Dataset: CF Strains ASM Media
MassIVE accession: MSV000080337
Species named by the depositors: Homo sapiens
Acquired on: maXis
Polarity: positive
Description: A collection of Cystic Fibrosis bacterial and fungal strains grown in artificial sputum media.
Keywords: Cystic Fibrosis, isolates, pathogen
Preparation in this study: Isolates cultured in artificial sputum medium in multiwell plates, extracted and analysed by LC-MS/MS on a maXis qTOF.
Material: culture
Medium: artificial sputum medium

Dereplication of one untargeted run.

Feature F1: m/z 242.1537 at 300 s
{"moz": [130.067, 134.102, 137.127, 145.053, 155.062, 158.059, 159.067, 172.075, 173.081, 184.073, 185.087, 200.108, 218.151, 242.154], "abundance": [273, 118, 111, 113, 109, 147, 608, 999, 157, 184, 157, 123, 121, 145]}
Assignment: The ion is C16H20NO+. Likely class: Quinolines and derivatives. (p = 1.00).
Peak formulas, by exact mass: 158.059 C10H8NO+ (C6H12 lost) | 172.075 C11H10NO+ (C5H10 lost) | 200.108 C13H14NO+ (C3H6 lost) | 242.154 C16H20NO+ precursor

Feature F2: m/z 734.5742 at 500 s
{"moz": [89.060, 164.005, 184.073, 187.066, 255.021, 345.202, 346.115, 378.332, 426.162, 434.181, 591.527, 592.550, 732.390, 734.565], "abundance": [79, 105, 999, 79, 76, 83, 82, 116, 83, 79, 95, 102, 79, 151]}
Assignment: PC 32:0, C40H80NO8P, [M+H]+; phosphatidylcholine by its class-specific fragments. Sum composition; the individual chains are not resolved.
Peak formulas, by exact mass: 184.073 C5H15NO4P+ | 345.202 C14H34O7P+ | 734.565 C40H81NO8P+ precursor

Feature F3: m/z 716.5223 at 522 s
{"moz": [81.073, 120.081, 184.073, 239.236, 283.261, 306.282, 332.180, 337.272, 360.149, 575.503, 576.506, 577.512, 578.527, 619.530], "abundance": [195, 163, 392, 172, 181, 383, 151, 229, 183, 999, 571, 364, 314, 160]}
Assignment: The ion is C39H75NO8P+. Likely class: Glycerophospholipids. (p = 0.99).
Peak formulas, by exact mass: 120.081 C8H10N+ | 184.073 C5H15NO4P+ | 239.236 C16H31O+ | 283.261 C18H35O2+ | 337.272 C21H37O3+ | 575.503 C37H67O4+ (C2H8NO4P lost) | 619.530 C39H71O5+ (H4NO3P lost)

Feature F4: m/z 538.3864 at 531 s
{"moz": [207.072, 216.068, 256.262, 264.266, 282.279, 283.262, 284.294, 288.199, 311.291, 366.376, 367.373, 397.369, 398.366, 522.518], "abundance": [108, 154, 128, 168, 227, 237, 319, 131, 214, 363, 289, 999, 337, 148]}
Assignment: LPE 22:0, C27H56NO7P, [M+H]+; lysophosphatidylethanolamine by its class-specific fragments.
Peak formulas, by exact mass: 256.262 C16H34NO+ | 282.279 C18H36NO+ | 283.262 C18H35O2+ | 284.294 C18H38NO+ | 397.369 C25H49O3+ (C2H8NO4P lost)

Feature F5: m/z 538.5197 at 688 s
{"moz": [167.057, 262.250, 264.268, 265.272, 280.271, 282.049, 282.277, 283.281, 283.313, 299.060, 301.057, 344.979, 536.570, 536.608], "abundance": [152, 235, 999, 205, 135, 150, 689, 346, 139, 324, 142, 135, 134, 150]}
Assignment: Lipid: Cer 18:1;O2/16:0 (C34H67NO3, [M+H]+). Double-bond positions are not determined.
Peak formulas, by exact mass: 264.268 C18H34N+ | 282.277 C18H36NO+

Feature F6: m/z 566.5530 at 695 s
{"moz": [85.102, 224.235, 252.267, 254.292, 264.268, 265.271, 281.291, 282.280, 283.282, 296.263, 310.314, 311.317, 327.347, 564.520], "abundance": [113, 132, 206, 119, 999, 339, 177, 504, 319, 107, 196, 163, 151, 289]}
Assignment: Head-group and chain ions give ceramide: Cer 18:1;O2/18:0, C36H71NO3, [M+H]+.
Peak formulas, by exact mass: 85.102 C6H13+ | 252.267 C17H34N+ | 264.268 C18H34N+ | 282.280 C18H36NO+
